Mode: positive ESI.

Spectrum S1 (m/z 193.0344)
  '68.998' '9' C3HO2+
  '83.013' '16' C4H3O2+
  '101.024' '43' C4H5O3+ (loss of C2H4O4)
  '111.008' '15' C5H3O3+ (loss of CH6O4)
  '129.018' '100' C5H5O4+ (loss of CH2O2 + H2O)
  '139.003' '42'
  '147.029' '5' C5H7O5+ (loss of CH2O2)
  '157.013' '39' C6H5O5+ (loss of 2 H2O)
ID: Ion C6H9O7+, likely [M+H]+ of C6H8O7; structure open. Likely class: Carboxylic acids and derivatives. Estimated probability 0.98.
Structure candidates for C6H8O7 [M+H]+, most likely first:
0.43 Citric acid, O=C(O)CC(O)(CC(=O)O)C(=O)O
0.17 2,3,4,5-tetrahydroxy-6-oxohex-2-enoic acid, O=CC(O)C(O)C(O)=C(O)C(=O)O
0.05 2-[(3R)-3,5,5-trihydroxy-2-oxooxolan-3-yl]acetic acid, O=C(O)CC1(O)CC(O)(O)OC1=O
0.05 3,5,6-trihydroxy-4-oxooxane-2-carboxylic acid, O=C1C(O)C(O)OC(C(=O)O)C1O
0.30 not listed

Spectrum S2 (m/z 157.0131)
  '55.019' '27' C3H3O+
  '57.034' '16' C3H5O+ (loss of C3O4)
  '68.998' '27' C3HO2+ (loss of C3H4O3)
  '69.034' '5' C4H5O+ (loss of C2O4)
  '71.014' '13' C3H3O2+ (loss of C3H2O3)
  '72.938' '12'
  '73.029' '5' C3H5O2+ (loss of C3O3)
  '83.013' '100' C4H3O2+ (loss of C2H2O3)
  '85.029' '57' C4H5O2+ (loss of C2O3)
  '90.948' '8'
  '101.024' '18' C4H5O3+ (loss of C2O2)
  '103.025' '5'
  '111.008' '41' C5H3O3+ (loss of CH2O2)
  '111.045' '5'
  '113.024' '13' C5H5O3+ (loss of CO2)
  '113.964' '29'
  '129.018' '55' C5H5O4+ (loss of CO)
  '139.003' '25'
  '157.013' '43' C6H5O5+ precursor
ID: Ion formula C6H5O5+; adduct and structure open. Estimated probability 1.00.

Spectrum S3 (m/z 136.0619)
  '56.966' '2'
  '81.949' '1'
  '94.041' '2' C4H4N3+ (loss of CH2N2)
  '109.052' '2' C4H5N4+ (loss of HCN)
  '119.036' '5' C5H3N4+ (loss of NH3)
  '131.163' '1'
  '136.062' '100' C5H6N5+ precursor
ID: Ion formula C5H6N5+; adduct and structure open. Likely class: Imidazopyrimidines. Estimated probability 1.00.

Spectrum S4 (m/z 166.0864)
  '120.081' '100' C8H10N+ phenylalanine immonium
ID: [M+H]+ of C9H11NO2: Phenylalanine, NC(Cc1ccccc1)C(=O)O. Likely class: Carboxylic acids and derivatives. Estimated probability 0.94.
Structure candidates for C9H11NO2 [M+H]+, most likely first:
0.94 Phenylalanine, NC(Cc1ccccc1)C(=O)O
0.06 not listed

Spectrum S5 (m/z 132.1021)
  '69.071' '6' C5H9+ (loss of CH5NO2)
  '86.097' '100' C5H12N+ (loss of CH2O2)
ID: Ion C6H14NO2+, likely [M+H]+ of C6H13NO2; structure open. Likely class: Carboxylic acids and derivatives. Estimated probability 0.90.
Structure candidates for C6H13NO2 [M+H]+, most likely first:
0.31 Leucine, CC(C)CC(N)C(=O)O
0.10 Norleucine, CCCCC(N)C(=O)O
0.59 not listed

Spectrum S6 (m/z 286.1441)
  '58.066' '1' C3H8N+
  '155.086' '1' C12H11+
  '165.070' '1' C13H9+
  '173.060' '1' C11H9O2+
  '183.081' '1' C13H11O+
  '185.060' '1' C12H9O2+
  '193.065' '1' C14H9O+ (loss of C3H11NO2)
  '201.091' '4' C13H13O2+ (loss of C4H7NO)
  '209.060' '1' C14H9O2+ (loss of C3H11NO)
  '211.076' '2' C14H11O2+ (loss of C3H9NO)
  '229.086' '2' C14H13O3+ (loss of C3H7N)
  '268.133' '1' C17H18NO2+ (loss of H2O)
  '286.144' '100' C17H20NO3+ precursor
ID: Ion C17H20NO3+, likely [M+H]+ of C17H19NO3; structure open. Estimated probability 0.88.
Structure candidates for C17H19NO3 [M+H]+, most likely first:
0.08 CN1CCC23c4c5ccc(O)c4OC2C=CC(O)C3C1C5
0.07 CN1CCC23c4c5ccc(O)c4CC1C2C=CC(O)C3O5
0.04 CN1CCC23CC(O)C=CC2C1Cc1c3cc(O)c2c1O2
0.81 not listed

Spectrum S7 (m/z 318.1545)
  '61.029' '14' C2H5O2+
  '69.034' '11' C4H5O+
  '72.925' '11'
  '81.034' '10' C5H5O+
  '85.029' '100' C4H5O2+
  '91.040' '5' C3H7O3+
  '97.029' '28' C5H5O2+
  '109.029' '11' C6H5O2+
  '121.065' '80' C8H9O+
  '127.039' '27' C6H7O3+
  '145.049' '50' C6H9O4+
  '156.102' '6' C8H14NO2+
  '163.060' '8' C6H11O5+
  '180.087' '47' C6H14NO5+
  '187.075' '26' C12H11O2+
  '205.086' '11' C12H13O3+
  '229.087' '8' C14H13O3+ (loss of H11NO4)
  '247.096' '11'
  '283.758' '6'
  '318.154' '19' C14H24NO7+ precursor
ID: Ion formula C14H24NO7+; adduct and structure open. Likely class: Organooxygen compounds. Estimated probability 1.00.

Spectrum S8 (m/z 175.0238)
  '60.056' '4'
  '68.998' '43' C3HO2+
  '70.066' '8'
  '73.059' '5'
  '83.013' '30' C4H3O2+ (loss of C2H4O4)
  '87.008' '11' C3H3O3+ (loss of C3H4O3)
  '101.024' '48' C4H5O3+ (loss of C2H2O3)
  '111.008' '50' C5H3O3+ (loss of CH2O2 + H2O)
  '115.003' '10' C4H3O4+ (loss of C2H4O2)
  '116.071' '4'
  '129.018' '100' C5H5O4+ (loss of CH2O2)
  '139.003' '91'
  '157.013' '29' C6H5O5+ (loss of H2O)
ID: Ion formula C6H7O6+; adduct and structure open. May be an in-source fragment. Estimated probability 1.00.

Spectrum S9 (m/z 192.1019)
  '119.049' '4' C8H7O+ (loss of C3H7NO)
  '133.065' '2' C9H9O+ (loss of C2H5NO)
  '177.079' '20' C10H11NO2+•
  '192.102' '100' C11H14NO2+ precursor
ID: Ion formula C11H14NO2+; adduct and structure open. Estimated probability 0.99.

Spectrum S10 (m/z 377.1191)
  '52.043' '6'
  '85.029' '13' C4H5O2+
  '97.029' '7' C5H5O2+
  '108.045' '18' C6H6NO+
  '125.024' '71' C6H5O3+
  '127.039' '7' C6H7O3+
  '134.024' '64' C7H4NO2+
  '150.896' '6'
  '153.018' '35' C7H5O4+
  '162.019' '72'
  '180.029' '100' C8H6NO4+
  '198.040' '45' C8H8NO5+
  '286.886' '7'
  '367.866' '7'
ID: Ion C14H21N2O10+, likely [M+NH4]+ of C14H17NO10; structure open. Estimated probability 0.99.
Structure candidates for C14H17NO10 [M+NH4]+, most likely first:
0.10 Triglochinin, N#CC(OC1OC(CO)C(O)C(O)C1O)=C(C=CC(=O)O)CC(=O)O
0.05 N#CC(=CC=C(CC(=O)O)C(=O)O)OC1OC(CO)C(O)C(O)C1O
0.85 not listed

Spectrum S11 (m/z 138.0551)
  '92.050' '2' C6H6N+ (loss of CH2O2)
  '94.066' '12' C6H8N+ (loss of CO2)
  '96.045' '1' C5H6NO+ (loss of C2H2O)
  '110.060' '10' C6H8NO+ (loss of CO)
  '138.055' '100' C7H8NO2+ precursor
ID: Ion formula C7H8NO2+; adduct and structure open. Likely class: Pyridines and derivatives. Estimated probability 1.00.

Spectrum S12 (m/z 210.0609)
  '101.024' '23'
  '111.008' '6' C5H3O3+ (loss of CH9NO4)
  '129.018' '100' C5H5O4+ (loss of CH7NO3)
  '139.003' '25'
  '147.029' '35' C5H7O5+ (loss of CH5NO2)
  '157.013' '53' C6H5O5+ (loss of 2 H2O + NH3)
  '175.024' '22' C6H7O6+ (loss of H2O + NH3)
ID: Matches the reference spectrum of Citric acid. Formula C6H8O7, ion [M+NH4]+, structure O=C(O)CC(O)(CC(=O)O)C(=O)O. Class: Carboxylic acids and derivatives.
